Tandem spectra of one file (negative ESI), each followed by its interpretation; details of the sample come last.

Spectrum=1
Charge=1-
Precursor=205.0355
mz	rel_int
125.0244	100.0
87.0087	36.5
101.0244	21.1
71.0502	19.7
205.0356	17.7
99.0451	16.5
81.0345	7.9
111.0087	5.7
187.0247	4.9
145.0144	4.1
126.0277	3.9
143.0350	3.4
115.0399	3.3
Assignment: Putatively 2-methylcitrate (C7H10O7, [M-H]-): C(=O)(O)CC(O)(C(=O)O)C(C)C(=O)O Regioisomers cannot be ruled out by MS2. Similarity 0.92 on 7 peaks. Energy setting: 27.5.
Annotated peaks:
- 205.0356 precursor
- 125.0244 C6H5O3-
- 101.0244 C4H5O3-
- 99.0451 C5H7O2-
- 87.0087 C3H3O3-
- 81.0345 C5H5O-
- 71.0502 C4H7O-

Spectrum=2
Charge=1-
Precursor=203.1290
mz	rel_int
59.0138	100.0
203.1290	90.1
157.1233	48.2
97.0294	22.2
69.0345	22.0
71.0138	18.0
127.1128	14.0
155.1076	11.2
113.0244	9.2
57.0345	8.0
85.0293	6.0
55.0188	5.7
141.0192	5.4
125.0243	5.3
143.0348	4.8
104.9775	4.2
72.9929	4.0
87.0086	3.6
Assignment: Composition C10H19O4-; not identified further. Estimated probability 0.98. Energy setting: 27.5.
Annotated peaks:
- 203.1290 precursor
- 157.1233 C9H17O2-
- 155.1076 C9H15O2-
- 127.1128 C8H15O-
- 97.0294 C5H5O2-
- 85.0293 C4H5O2-
- 72.9929 C2HO3-
- 71.0138 C3H3O2-
- 69.0345 C4H5O-
- 59.0138 C2H3O2-
- 57.0345 C3H5O-
- 55.0188 C3H3O-

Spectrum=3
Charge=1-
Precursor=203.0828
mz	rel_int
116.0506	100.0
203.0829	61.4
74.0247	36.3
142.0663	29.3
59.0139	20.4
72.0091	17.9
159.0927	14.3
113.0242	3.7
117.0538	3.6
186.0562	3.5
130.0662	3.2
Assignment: Level 2: Tryptophan | C11H12N2O2 | [M-H]- | NC(Cc1c[nH]c2ccccc12)C(=O)O. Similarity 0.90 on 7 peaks. Energy setting: 27.5.
Annotated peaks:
- 203.0829 precursor
- 186.0562 C11H8NO2-
- 159.0927 C10H11N2-
- 142.0663 C10H8N-
- 130.0662 C9H8N- (piece *Cc1c[nH]c2ccccc12)
- 116.0506 C8H6N- (piece *c1c[nH]c2ccccc12)
- 74.0247 C2H4NO2- glycinate
- 72.0091 C2H2NO2-

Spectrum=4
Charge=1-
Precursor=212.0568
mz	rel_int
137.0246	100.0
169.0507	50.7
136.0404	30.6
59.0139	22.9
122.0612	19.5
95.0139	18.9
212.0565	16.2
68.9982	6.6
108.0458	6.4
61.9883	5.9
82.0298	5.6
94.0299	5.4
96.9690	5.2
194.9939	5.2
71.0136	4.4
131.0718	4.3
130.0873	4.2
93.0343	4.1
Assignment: Composition C9H10NO5-; not identified further. Estimated probability 0.97. Energy setting: 27.5.
Annotated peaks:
- 212.0565 precursor
- 169.0507 C8H9O4-
- 137.0246 C7H5O3-
- 136.0404 C7H6NO2-
- 122.0612 C7H8NO-
- 108.0458 C6H6NO-
- 95.0139 C5H3O2-
- 94.0299 C5H4NO-
- 93.0343 C6H5O-
- 82.0298 C4H4NO-
- 71.0136 C3H3O2-
- 68.9982 C3HO2-
- 59.0139 C2H3O2-

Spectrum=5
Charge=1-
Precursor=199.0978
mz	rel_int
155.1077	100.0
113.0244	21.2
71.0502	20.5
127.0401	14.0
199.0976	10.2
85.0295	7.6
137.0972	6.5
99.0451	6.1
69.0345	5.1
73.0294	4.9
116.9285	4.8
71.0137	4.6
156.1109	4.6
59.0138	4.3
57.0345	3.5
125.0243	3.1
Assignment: C10H15O4-; most likely C10H16O4 as [M-H]-. No structure assigned. Estimated probability 0.90. Energy setting: 27.5.
Annotated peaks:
- 199.0976 precursor
- 155.1077 C9H15O2-
- 137.0972 C9H13O-
- 127.0401 C6H7O3-
- 113.0244 C5H5O3-
- 99.0451 C5H7O2-
- 85.0295 C4H5O2-
- 73.0294 C3H5O2-
- 71.0502 C4H7O-
- 71.0137 C3H3O2-
- 69.0345 C4H5O-
- 59.0138 C2H3O2-
Possible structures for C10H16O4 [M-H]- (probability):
- 2,7-dimethyloct-4-enedioic acid, CC(CC=CCC(C)C(=O)O)C(=O)O: 0.10
- 2,6R-Dimethyl-2E-octen-1,8-dioic acid, CC(=CCCC(C)CC(=O)O)C(=O)O: 0.07
- none of these: 0.83

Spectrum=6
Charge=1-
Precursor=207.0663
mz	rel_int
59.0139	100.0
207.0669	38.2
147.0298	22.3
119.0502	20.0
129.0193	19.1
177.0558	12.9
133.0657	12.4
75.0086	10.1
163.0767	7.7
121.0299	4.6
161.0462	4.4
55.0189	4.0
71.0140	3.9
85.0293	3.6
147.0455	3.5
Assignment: C11H11O4-; most likely C11H12O4 as [M-H]-. No structure assigned. Estimated probability 0.77. Energy setting: 27.5.
Annotated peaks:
- 207.0669 precursor
- 177.0558 C10H9O3-
- 163.0767 C10H11O2-
- 133.0657 C9H9O-
- 129.0193 C5H5O4-
- 121.0299 C7H5O2-
- 119.0502 C8H7O-
- 75.0086 C2H3O3-
- 59.0139 C2H3O2-
- 55.0189 C3H3O-
Possible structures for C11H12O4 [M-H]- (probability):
- 4-(1-hydroxy-2-phenylethyl)-1,3-dioxolan-2-one, O=C1OCC(C(O)Cc2ccccc2)O1: 0.22
- 4-hydroxy-3-(hydroxymethyl)-3-phenyloxolan-2-one, O=C1OCC(O)C1(CO)c1ccccc1: 0.05
- 5-(hydroxymethyl)-4-methyl-4-phenyl-1,3-dioxolan-2-one, CC1(c2ccccc2)OC(=O)OC1CO: 0.03
- none of these: 0.70

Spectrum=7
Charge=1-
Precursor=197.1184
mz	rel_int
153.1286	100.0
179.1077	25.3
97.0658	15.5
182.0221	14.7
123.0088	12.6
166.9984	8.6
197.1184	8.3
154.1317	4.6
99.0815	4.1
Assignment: Composition C11H17O3-; not identified further. Estimated probability 1.00. Energy setting: 27.5.
Annotated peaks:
- 197.1184 precursor
- 179.1077 C11H15O2-
- 153.1286 C10H17O-
- 99.0815 C6H11O-
- 97.0658 C6H9O-

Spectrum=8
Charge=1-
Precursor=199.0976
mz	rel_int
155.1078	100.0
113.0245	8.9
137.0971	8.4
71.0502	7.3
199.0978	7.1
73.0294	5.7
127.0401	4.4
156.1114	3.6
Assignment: C10H15O4-; most likely C10H16O4 as [M-H]-. No structure assigned. Estimated probability 0.97. Energy setting: 27.5.
Annotated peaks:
- 199.0978 precursor
- 155.1078 C9H15O2-
- 137.0971 C9H13O-
- 127.0401 C6H7O3-
- 113.0245 C5H5O3-
- 73.0294 C3H5O2-
- 71.0502 C4H7O-
Possible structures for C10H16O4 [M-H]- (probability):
- 2,7-dimethyloct-4-enedioic acid, CC(CC=CCC(C)C(=O)O)C(=O)O: 0.11
- 2,6R-Dimethyl-2E-octen-1,8-dioic acid, CC(=CCCC(C)CC(=O)O)C(=O)O: 0.07
- none of these: 0.82

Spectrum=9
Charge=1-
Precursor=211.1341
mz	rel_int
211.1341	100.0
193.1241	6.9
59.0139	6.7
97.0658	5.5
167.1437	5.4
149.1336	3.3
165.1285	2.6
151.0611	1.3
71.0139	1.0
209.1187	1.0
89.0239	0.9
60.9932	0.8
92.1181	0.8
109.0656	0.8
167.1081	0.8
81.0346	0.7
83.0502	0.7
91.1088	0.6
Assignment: Composition C12H19O3-; not identified further. Estimated probability 1.00. Energy setting: 27.5.
Annotated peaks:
- 211.1341 precursor
- 193.1241 C12H17O2-
- 167.1437 C11H19O-
- 167.1081 C10H15O2-
- 165.1285 C11H17O-
- 149.1336 C11H17-
- 109.0656 C7H9O-
- 97.0658 C6H9O-
- 89.0239 C3H5O3-
- 83.0502 C5H7O-
- 81.0346 C5H5O-
- 71.0139 C3H3O2-
- 60.9932 CHO3-
- 59.0139 C2H3O2-

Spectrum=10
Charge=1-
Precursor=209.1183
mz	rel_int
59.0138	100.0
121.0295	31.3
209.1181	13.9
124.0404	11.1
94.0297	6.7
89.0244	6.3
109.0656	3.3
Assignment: C12H18O3, [M-H]-: Jasmonic acid or an isomer (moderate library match). CCC=CCC1C(=O)CCC1CC(=O)O. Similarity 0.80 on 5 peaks. Energy setting: 27.5.
Annotated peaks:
- 209.1181 precursor
- 109.0656 C7H9O-
- 59.0138 C2H3O2-

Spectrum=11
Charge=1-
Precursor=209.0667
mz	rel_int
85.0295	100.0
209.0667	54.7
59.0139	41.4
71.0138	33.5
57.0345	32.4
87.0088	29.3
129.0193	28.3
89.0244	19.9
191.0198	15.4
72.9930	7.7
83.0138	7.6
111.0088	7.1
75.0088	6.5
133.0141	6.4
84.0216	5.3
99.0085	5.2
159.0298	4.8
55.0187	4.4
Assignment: C7H13O7-; most likely C7H14O7 as [M-H]-. No structure assigned. Estimated probability 0.98. Energy setting: 27.5.
Annotated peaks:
- 209.0667 precursor
- 159.0298 C6H7O5-
- 133.0141 C4H5O5-
- 129.0193 C5H5O4-
- 111.0088 C5H3O3-
- 99.0085 C4H3O3-
- 89.0244 C3H5O3-
- 87.0088 C3H3O3-
- 85.0295 C4H5O2-
- 83.0138 C4H3O2-
- 75.0088 C2H3O3-
- 72.9930 C2HO3-
- 71.0138 C3H3O2-
- 59.0139 C2H3O2-
- 57.0345 C3H5O-
- 55.0187 C3H3O-
Possible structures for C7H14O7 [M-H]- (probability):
- 2,4,5,6-tetrahydroxy-3-methoxyhexanoic acid, COC(C(O)C(=O)O)C(O)C(O)CO (in silico): 0.12
- COC(CO)C(O)C(O)C(O)C(=O)O (in silico): 0.03
- none of these: 0.85

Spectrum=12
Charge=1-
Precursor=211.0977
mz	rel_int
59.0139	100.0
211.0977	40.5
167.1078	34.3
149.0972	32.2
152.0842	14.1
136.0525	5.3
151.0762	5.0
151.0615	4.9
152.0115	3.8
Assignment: C11H15O4-; most likely C11H16O4 as [M-H]-. No structure assigned. Estimated probability 0.98. Energy setting: 27.5.
Annotated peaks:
- 211.0977 precursor
- 167.1078 C10H15O2-
- 152.0842 C9H12O2-•
- 151.0762 C9H11O2-
- 149.0972 C10H13O-
- 59.0139 C2H3O2-
Possible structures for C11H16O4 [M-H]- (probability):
- CC1=CC(O)=C(C)C(C)C1(O)CC(=O)O: 0.10
- CC1=CC(=O)CC(C)(C)C1(O)CC(=O)O (in silico): 0.05
- none of these: 0.85

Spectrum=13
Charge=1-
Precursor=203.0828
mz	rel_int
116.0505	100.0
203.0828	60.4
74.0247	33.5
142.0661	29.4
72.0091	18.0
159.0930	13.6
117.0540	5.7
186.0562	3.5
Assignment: Tryptophan, C11H12N2O2, [M-H]-, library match (level 2). SMILES NC(Cc1c[nH]c2ccccc12)C(=O)O Isomers are not excluded. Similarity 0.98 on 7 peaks. Energy setting: 27.5.
Annotated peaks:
- 203.0828 precursor
- 186.0562 C11H8NO2-
- 159.0930 C10H11N2-
- 142.0661 C10H8N-
- 116.0505 C8H6N- (piece *c1c[nH]c2ccccc12)
- 74.0247 C2H4NO2- glycinate
- 72.0091 C2H2NO2-

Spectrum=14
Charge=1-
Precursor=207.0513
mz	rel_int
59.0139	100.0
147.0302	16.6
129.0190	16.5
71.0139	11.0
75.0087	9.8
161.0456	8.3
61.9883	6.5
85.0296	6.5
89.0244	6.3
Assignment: Composition C7H11O7-; not identified further. Estimated probability 1.00. Energy setting: 27.5.
Annotated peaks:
- 161.0456 C6H9O5-
- 147.0302 C5H7O5-
- 129.0190 C5H5O4-
- 89.0244 C3H5O3-
- 85.0296 C4H5O2-
- 75.0087 C2H3O3-
- 71.0139 C3H3O2-
- 59.0139 C2H3O2-

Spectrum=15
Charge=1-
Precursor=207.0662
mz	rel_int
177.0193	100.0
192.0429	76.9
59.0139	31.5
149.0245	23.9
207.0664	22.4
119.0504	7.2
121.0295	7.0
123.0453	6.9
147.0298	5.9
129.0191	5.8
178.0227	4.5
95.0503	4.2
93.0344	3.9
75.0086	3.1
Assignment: C11H12O4, [M-H]-: Sinapaldehyde or an isomer (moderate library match). COc1cc(C=CC=O)cc(OC)c1O. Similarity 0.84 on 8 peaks. Energy setting: 27.5.
Annotated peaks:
- 207.0664 precursor
- 192.0429 C10H8O4-•
- 177.0193 C9H5O4-
- 149.0245 C8H5O3-
- 123.0453 C7H7O2-
- 121.0295 C7H5O2-

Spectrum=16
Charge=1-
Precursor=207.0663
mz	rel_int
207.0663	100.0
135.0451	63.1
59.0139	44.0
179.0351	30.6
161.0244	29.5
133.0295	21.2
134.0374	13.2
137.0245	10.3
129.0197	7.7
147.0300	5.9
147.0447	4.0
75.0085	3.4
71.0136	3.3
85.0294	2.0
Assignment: [M-H]- of C11H12O4. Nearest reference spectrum Ethyl caffeate, CCOC(=O)C=Cc1ccc(O)c(O)c1; the fit is partial, so an isomer is as likely. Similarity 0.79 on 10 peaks. Energy setting: 27.5.
Annotated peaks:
- 207.0663 precursor
- 179.0351 C9H7O4-
- 161.0244 C9H5O3-
- 137.0245 C7H5O3-
- 135.0451 C8H7O2-
- 134.0374 C8H6O2-•
- 133.0295 C8H5O2-

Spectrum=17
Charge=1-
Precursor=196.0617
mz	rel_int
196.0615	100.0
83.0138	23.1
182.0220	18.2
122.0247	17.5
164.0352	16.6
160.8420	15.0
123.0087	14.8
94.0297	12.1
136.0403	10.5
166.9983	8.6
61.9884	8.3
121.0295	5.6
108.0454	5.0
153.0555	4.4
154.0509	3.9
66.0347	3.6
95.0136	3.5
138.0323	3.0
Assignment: Composition C9H10NO4-; not identified further. Estimated probability 1.00. Energy setting: 27.5.
Annotated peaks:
- 196.0615 precursor
- 164.0352 C8H6NO3-
- 154.0509 C7H8NO3-
- 153.0555 C8H9O3-
- 138.0323 C7H6O3-•
- 136.0403 C7H6NO2-
- 122.0247 C6H4NO2-
- 121.0295 C7H5O2-
- 108.0454 C6H6NO-
- 95.0136 C5H3O2-
- 94.0297 C5H4NO-
- 83.0138 C4H3O2-
- 66.0347 C4H4N-

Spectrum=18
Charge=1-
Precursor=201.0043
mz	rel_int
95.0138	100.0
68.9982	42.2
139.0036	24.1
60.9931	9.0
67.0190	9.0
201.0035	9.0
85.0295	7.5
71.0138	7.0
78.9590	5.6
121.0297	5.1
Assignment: C7H5O7-; most likely C7H6O7 as [M-H]-. No structure assigned. Estimated probability 0.95. Energy setting: 27.5.
Annotated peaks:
- 201.0035 precursor
- 95.0138 C5H3O2-
- 85.0295 C4H5O2-
- 71.0138 C3H3O2-
- 68.9982 C3HO2-
- 67.0190 C4H3O-
- 60.9931 CHO3-
Possible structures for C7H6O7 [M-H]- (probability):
- carboxy 2-[(2S)-4-hydroxy-5-oxo-2H-furan-2-yl]acetate, O=C(O)OC(=O)CC1C=C(O)C(=O)O1: 0.10
- O=C(O)C1=CC(O)=C(O)C(C(=O)O)O1 (in silico): 0.05
- none of these: 0.85

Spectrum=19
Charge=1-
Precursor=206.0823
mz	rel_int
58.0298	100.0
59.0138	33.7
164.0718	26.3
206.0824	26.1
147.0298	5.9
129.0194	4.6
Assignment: Composition C11H12NO3-; not identified further. Estimated probability 1.00. Energy setting: 27.5.
Annotated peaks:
- 206.0824 precursor
- 164.0718 C9H10NO2-
- 59.0138 C2H3O2-
- 58.0298 C2H4NO-

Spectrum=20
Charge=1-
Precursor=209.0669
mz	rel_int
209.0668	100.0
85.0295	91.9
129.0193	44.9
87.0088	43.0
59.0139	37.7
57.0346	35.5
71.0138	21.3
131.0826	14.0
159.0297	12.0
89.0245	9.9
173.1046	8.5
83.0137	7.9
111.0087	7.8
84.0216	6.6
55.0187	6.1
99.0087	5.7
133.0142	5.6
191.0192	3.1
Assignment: C7H13O7-; most likely C7H14O7 as [M-H]-. No structure assigned. Estimated probability 0.98. Energy setting: 27.5.
Annotated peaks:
- 209.0668 precursor
- 159.0297 C6H7O5-
- 133.0142 C4H5O5-
- 129.0193 C5H5O4-
- 111.0087 C5H3O3-
- 99.0087 C4H3O3-
- 89.0245 C3H5O3-
- 87.0088 C3H3O3-
- 85.0295 C4H5O2-
- 83.0137 C4H3O2-
- 71.0138 C3H3O2-
- 59.0139 C2H3O2-
- 57.0346 C3H5O-
- 55.0187 C3H3O-
Possible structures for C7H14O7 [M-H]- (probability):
- 2,4,5,6-tetrahydroxy-3-methoxyhexanoic acid, COC(C(O)C(=O)O)C(O)C(O)CO (in silico): 0.12
- COC(CO)C(O)C(O)C(O)C(=O)O (in silico): 0.03
- none of these: 0.85

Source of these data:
Species named by the depositors: Triticum aestivum
Instrument: Q Exactive
Study: Reference metabolome of Triticum aestivum, several tissues, redundant spectra removed
